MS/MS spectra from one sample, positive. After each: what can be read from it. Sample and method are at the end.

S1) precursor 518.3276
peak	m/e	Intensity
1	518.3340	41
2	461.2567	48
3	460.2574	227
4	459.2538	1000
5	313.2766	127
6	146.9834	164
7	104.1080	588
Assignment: Lipid LPC 16:0 (C24H50NO7P, [M+Na]+); chains and positions are not fixed. tR 376 s.

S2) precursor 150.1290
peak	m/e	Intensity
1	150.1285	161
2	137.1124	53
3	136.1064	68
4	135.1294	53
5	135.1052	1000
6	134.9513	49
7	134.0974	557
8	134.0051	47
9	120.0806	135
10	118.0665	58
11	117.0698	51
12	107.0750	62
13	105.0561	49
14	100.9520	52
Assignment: Ion formula C10H16N+; adduct and structure open. Likely class: Pyridines and derivatives. tR 305 s.

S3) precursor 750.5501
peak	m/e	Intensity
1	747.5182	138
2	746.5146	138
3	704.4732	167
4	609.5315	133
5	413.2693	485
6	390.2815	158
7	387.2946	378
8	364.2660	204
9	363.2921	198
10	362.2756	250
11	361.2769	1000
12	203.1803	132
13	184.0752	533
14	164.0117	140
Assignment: Ion formula C43H77NO7P+; adduct and structure open. Likely class: Glycerophospholipids. tR 551 s.

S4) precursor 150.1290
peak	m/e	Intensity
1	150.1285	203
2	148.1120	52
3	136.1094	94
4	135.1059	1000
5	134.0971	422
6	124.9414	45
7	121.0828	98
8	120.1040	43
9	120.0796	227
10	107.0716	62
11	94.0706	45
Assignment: Ion formula C10H16N+; adduct and structure open. Likely class: Pyridines and derivatives. tR 339 s.

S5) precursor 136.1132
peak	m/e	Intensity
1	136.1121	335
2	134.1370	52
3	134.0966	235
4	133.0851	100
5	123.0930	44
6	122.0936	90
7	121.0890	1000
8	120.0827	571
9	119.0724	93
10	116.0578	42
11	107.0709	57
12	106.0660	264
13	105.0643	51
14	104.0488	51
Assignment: Ion formula C9H14N+; adduct and structure open. Likely class: Pyridines and derivatives. tR 639 s.

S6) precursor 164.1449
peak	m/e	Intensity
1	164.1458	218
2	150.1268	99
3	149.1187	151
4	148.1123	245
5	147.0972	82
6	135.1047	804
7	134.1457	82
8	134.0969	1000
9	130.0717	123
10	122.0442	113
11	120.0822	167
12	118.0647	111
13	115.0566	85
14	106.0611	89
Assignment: Likely formula C11H17N ([M+H]+, ion C11H18N+). Likely class: Pyridines and derivatives. tR 700 s.

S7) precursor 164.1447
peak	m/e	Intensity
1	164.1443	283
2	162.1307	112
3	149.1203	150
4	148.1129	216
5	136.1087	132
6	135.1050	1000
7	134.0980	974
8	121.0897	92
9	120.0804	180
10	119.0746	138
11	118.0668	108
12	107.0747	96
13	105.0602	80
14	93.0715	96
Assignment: Likely formula C11H17N ([M+H]+, ion C11H18N+). Likely class: Pyridines and derivatives. tR 670 s.

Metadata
Organism: Homo sapiens
Mass spectrometer: maXis
Material: sputum
Clinical group: cystic fibrosis
Extract: ethyl acetate then methanol
Method: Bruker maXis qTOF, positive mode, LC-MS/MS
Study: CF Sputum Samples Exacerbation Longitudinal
